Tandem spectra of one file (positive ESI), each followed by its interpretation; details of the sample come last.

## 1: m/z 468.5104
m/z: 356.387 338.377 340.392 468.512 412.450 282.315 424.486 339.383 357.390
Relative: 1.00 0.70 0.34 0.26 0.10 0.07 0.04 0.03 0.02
ion: [C23H50NO+] [C23H48N+] [C23H50N+] [C31H66NO+ (precursor)] [C27H58NO+ (C4H8 lost)] [C19H40N+] - - -
Assignment: Ion C31H66NO+, likely [M]+ of C31H66NO; structure open. RT 70.9 min.

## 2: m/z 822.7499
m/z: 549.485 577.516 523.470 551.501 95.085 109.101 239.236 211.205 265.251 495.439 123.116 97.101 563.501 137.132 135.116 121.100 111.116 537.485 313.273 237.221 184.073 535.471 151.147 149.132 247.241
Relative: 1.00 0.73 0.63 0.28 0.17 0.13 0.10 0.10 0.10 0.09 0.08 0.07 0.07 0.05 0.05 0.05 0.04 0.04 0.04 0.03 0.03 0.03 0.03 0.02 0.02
ion: [C35H65O4+] [C37H69O4+] [C33H63O4+] [C35H67O4+] [C7H11+] [C8H13+] [C16H31O+] [C14H27O+] [C18H33O+] [C31H59O4+] [C9H15+] [C7H13+] [C36H67O4+] [C10H17+] [C10H15+] [C9H13+] [C8H15+] - - - - - - - -
Assignment: [M+NH4]+ of TG 48:1, C51H96O6 (rule-based lipid annotation). Only the total of carbons and double bonds is known. RT 71.3 min.

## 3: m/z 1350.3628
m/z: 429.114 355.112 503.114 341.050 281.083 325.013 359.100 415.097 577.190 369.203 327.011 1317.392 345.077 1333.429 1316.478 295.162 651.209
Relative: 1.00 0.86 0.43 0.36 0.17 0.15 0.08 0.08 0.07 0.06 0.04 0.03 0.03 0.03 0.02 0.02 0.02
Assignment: No confident match or formula. RT 71.4 min.

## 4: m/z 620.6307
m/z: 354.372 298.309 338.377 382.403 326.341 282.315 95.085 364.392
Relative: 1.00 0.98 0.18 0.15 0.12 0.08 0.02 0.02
ion: [C23H48NO+] [C19H40NO+] [C23H48N+] [C25H52NO+] [C21H44NO+] [C19H40N+] - -
Assignment: Ion formula C41H82NO2+; adduct and structure open. RT 71.6 min.

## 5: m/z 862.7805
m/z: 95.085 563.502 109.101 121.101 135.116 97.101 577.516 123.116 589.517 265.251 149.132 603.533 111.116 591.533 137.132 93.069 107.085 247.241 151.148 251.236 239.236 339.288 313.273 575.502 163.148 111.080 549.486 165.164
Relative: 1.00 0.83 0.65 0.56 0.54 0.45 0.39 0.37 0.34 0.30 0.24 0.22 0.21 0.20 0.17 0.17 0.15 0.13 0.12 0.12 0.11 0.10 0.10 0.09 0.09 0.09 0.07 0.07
ion: [C7H11+] [C36H67O4+] [C8H13+] [C9H13+] [C10H15+] [C7H13+] [C37H69O4+] [C9H15+] [C38H69O4+] [C18H33O+] [C11H17+] [C39H71O4+] [C8H15+] [C38H71O4+] [C10H17+] [C7H9+] [C8H11+] [C18H31+] [C11H19+] [C17H31O+] [C16H31O+] [C21H39O3+] [C19H37O3+] [C37H67O4+] [C12H19+] [C7H11O+] [C35H65O4+] [C12H21+]
Assignment: triacylglycerol; TG 51:2; C54H100O6; [M+NH4]+. RT 71.8 min.

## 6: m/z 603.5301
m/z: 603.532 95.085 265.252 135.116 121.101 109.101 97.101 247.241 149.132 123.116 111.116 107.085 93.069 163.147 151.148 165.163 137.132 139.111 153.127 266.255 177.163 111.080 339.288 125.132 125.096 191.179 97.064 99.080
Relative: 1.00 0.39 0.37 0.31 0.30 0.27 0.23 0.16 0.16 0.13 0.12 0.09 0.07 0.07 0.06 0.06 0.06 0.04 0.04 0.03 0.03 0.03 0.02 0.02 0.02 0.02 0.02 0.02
ion: [C39H71O4+ (precursor)] [C7H11+] [C18H33O+] [C10H15+] [C9H13+] [C8H13+] [C7H13+] [C18H31+] [C11H17+] [C9H15+] [C8H15+] [C8H11+] [C7H9+] [C12H19+] [C11H19+] [C12H21+] [C10H17+] [C9H15O+] [C10H17O+] - [C13H21+] [C7H11O+] [C21H39O3+] [C9H17+] [C8H13O+] [C14H23+] [C6H9O+] [C6H11O+]
Assignment: Ion formula C39H71O4+; adduct and structure open. Likely class: Glycerolipids. RT 72.2 min.

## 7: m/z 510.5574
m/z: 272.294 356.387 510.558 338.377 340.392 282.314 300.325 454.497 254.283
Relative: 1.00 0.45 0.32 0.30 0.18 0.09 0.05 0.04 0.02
ion: [C17H38NO+] [C23H50NO+] [C34H72NO+ (precursor)] [C23H48N+] [C23H50N+] [C19H40N+] [C19H42NO+] - -
Assignment: Ion C34H72NO+, likely [M]+ of C34H72NO; structure open. RT 72.2 min.
Possible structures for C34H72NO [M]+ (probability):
  CCCCCCCCCCCCCCCCC[N+](CCO)(CCCC)CCCCCCCCCCC (in silico), p=14%
  something else, p=86%

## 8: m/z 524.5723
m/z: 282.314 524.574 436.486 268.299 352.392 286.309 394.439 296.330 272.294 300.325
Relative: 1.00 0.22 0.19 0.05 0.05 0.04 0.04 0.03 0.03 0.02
ion: [C19H40N+] [C35H74NO+ (precursor)] [C30H62N+ (C5H12O lost)] [C18H38N+] [C24H50N+] [C18H40NO+] [C27H56N+] - - -
Assignment: Ion C35H74NO+, likely [M]+ of C35H74NO; structure open. Likely class: Organonitrogen compounds. RT 72.7 min.

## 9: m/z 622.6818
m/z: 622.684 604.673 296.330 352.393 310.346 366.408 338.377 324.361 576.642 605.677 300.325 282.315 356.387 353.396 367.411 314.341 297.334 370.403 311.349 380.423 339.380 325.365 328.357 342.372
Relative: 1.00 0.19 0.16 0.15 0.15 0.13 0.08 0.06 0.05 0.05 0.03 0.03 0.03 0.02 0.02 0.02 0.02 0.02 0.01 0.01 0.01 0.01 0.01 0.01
ion: [C42H88NO+ (precursor)] [C42H86N+ (H2O lost)] [C20H42N+] [C24H50N+] [C21H44N+] [C25H52N+] [C23H48N+] [C22H46N+] [C40H82N+ (C2H6O lost)] - [C19H42NO+] [C19H40N+] [C23H50NO+] - - [C20H44NO+] - [C24H52NO+] - [C26H54N+] - - - -
Assignment: Ion C42H88NO+, likely [M+H]+ of C42H87NO; structure open. RT 73.3 min.

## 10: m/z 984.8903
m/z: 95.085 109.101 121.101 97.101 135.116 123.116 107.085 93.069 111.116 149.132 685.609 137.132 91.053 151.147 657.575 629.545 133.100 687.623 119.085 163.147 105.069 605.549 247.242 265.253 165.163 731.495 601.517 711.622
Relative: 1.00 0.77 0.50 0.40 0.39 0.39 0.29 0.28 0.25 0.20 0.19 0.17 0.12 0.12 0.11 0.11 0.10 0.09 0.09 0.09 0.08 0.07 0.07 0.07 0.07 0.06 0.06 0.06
ion: [C7H11+] [C8H13+] [C9H13+] [C7H13+] [C10H15+] [C9H15+] [C8H11+] [C7H9+] [C8H15+] [C11H17+] [C45H81O4+] [C10H17+] [C7H7+] [C11H19+] - [C41H73O4+] [C10H13+] [C45H83O4+] [C9H11+] [C12H19+] [C8H9+] [C39H73O4+] [C18H31+] - [C12H21+] - [C39H69O4+] [C47H83O4+]
Assignment: Ion formula probably C63H118NO6+. RT 73.5 min.

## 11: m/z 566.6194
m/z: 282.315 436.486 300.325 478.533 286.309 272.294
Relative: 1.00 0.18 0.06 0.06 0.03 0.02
ion: [C19H40N+] [C30H62N+] [C19H42NO+] [C33H68N+ (C5H12O lost)] - -
Assignment: Ion formula C38H80NO+; adduct and structure open. Likely class: Organonitrogen compounds. RT 73.7 min.

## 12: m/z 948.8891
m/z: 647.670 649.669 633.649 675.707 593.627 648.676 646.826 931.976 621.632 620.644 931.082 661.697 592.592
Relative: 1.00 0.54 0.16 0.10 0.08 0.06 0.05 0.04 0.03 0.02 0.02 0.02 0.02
ion: [C44H87O2+] - - - - - - - - - - - -
Assignment: Ion formula C60H118NO6+; adduct and structure open. Likely class: Glycerolipids. RT 73.7 min.

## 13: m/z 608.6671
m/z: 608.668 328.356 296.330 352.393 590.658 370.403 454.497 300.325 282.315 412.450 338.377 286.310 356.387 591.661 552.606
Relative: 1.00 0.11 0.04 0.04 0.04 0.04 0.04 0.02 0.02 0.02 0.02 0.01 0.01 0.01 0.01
ion: [C41H86NO+ (precursor)] [C21H46NO+] [C20H42N+] [C24H50N+] [C41H84N+ (H2O lost)] [C24H52NO+] [C30H64NO+] [C19H42NO+] [C19H40N+] [C27H58NO+] [C23H48N+] [C18H40NO+] [C23H50NO+] - [C37H78NO+ (C4H8 lost)]
Assignment: Ion C41H86NO+, likely [M+H]+ of C41H85NO; structure open. Likely class: Organonitrogen compounds. RT 74.6 min.

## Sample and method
Organism: Homo sapiens
Instrument: LTQ Orbitrap Velos
Study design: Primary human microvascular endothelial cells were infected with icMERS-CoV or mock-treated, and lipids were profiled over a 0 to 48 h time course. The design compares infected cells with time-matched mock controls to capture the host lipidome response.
Sample metadata: time: 12 h; material: primary human microvascular endothelial cells; treatment: mock infection; method: lipidomics, positive mode, HSS T3 column, LTQ Orbitrap Velos; extract: MPLEx chloroform phase (lipids)
Data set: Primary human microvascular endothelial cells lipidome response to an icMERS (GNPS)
Tags: omics, lipidomics, MERS-CoV
